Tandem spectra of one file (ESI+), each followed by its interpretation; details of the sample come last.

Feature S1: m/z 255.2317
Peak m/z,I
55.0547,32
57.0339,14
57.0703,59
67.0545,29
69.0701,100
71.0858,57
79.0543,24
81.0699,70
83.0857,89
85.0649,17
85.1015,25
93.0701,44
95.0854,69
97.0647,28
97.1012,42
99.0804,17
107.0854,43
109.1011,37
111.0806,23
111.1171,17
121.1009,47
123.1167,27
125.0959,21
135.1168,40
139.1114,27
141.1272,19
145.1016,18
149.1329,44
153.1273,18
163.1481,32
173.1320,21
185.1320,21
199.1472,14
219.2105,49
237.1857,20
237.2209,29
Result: Main product ions: 95.0854 C7H11+, 83.0857 C6H11+, 81.0699 C6H9+, 69.0701 C5H9+. Ion formula C16H31O2+; adduct and structure open. Class: Fatty Acyls. Confidence 1.00. It comes off at 368 s.

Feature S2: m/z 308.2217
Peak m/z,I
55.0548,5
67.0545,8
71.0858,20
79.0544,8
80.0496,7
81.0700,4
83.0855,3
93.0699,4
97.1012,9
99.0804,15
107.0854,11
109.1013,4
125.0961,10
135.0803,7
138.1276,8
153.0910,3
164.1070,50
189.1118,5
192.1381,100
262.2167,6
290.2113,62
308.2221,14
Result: Peaks explained: 290.2113 C18H28NO2+, 192.1381 C12H18NO+, 164.1070 C10H14NO+, 107.0854 C8H11+, 99.0804 C6H11O+, 71.0858 C5H11+. Likely formula C18H29NO3 ([M+H]+, ion C18H30NO3+). Confidence 0.93. It comes off at 368 s.

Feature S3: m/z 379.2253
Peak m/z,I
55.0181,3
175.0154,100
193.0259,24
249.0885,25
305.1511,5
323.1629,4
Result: Not annotated. It comes off at 369 s.

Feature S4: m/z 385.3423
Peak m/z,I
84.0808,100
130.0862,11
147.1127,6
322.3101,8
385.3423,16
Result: Fragments: 322.3101 C21H40NO+, 130.0862 C6H12NO2+, 84.0808 C5H10N+. Likely formula C22H44N2O3 ([M+H]+, ion C22H45N2O3+). Class: Carboxylic acids and derivatives. Confidence 0.99. It comes off at 371 s.
Possible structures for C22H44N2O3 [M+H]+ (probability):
  2-amino-6-(hexadecanoylamino)hexanoic acid, CCCCCCCCCCCCCCCC(=O)NCCCCC(N)C(=O)O (0.18)
  Lys-C16:0, CCCCCCCCCCCCCCCC(=O)NC(CCCCN)C(=O)O (0.12)
  other (0.70)

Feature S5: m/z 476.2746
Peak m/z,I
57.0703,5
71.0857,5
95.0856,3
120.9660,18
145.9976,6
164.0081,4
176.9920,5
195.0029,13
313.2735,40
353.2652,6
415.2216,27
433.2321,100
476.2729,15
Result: Main product ions: 433.2321 C19H39NaO7P+, 415.2216 C19H37NaO6P+, 313.2735 C19H37O3+. C21H44NO7P, seen as [M+Na]+: LPE 16:0. Class: lysophosphatidylethanolamine. It comes off at 372 s.

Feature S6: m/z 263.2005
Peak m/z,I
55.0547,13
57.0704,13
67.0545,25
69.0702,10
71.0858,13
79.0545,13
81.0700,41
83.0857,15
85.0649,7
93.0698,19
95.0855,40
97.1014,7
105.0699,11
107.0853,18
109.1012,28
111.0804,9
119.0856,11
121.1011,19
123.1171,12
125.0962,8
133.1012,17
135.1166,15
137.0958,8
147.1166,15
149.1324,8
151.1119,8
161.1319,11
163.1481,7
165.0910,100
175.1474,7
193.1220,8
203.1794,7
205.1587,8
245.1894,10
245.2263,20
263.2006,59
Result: Fragment formulas: 165.0910 C10H13O2+, 95.0855 C7H11+, 81.0700 C6H9+. Ion formula C17H27O2+; adduct and structure open. Confidence 1.00. It comes off at 375 s.

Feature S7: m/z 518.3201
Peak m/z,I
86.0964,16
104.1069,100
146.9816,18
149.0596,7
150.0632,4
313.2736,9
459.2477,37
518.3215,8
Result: Losses: C3H9N (trimethylamine) to 459.2477. Characteristic ions: 104.1069 choline. Lipid LPC 16:0 (C24H50NO7P, [M+Na]+), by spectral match. Class: lysophosphatidylcholine. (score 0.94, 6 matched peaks). It comes off at 376 s.

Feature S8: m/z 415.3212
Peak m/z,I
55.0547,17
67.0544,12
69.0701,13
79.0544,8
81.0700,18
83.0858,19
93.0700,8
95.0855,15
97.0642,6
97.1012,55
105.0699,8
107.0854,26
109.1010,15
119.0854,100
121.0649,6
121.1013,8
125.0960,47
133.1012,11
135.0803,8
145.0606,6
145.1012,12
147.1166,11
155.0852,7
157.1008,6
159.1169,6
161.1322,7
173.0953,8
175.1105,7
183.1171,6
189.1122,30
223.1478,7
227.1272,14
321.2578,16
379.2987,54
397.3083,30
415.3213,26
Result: Main product ions: 379.2987 C27H39O+, 119.0854 C9H11+, 97.1012 C7H13+. Ion formula probably C27H43O3+. Confidence 0.80. It comes off at 376 s.
Possible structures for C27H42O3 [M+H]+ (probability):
  25-hydroxy-24-oxocalciol, C=C1CCC(O)CC1=CC=C1CCCC2(C)C1CCC2C(C)CCC(=O)C(C)(C)O (0.15)
  3beta,6alpha-dihydroxy-5alpha-cholesta-9(11),24-dien-23-one, CC(C)=CC(=O)CC(C)C1CCC2C3CC(O)C4CC(O)CCC4(C)C3=CCC12C (0.07)
  other (0.78)

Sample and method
Source given for the study: environmental samples
Instrument: Q Exactive
Preparation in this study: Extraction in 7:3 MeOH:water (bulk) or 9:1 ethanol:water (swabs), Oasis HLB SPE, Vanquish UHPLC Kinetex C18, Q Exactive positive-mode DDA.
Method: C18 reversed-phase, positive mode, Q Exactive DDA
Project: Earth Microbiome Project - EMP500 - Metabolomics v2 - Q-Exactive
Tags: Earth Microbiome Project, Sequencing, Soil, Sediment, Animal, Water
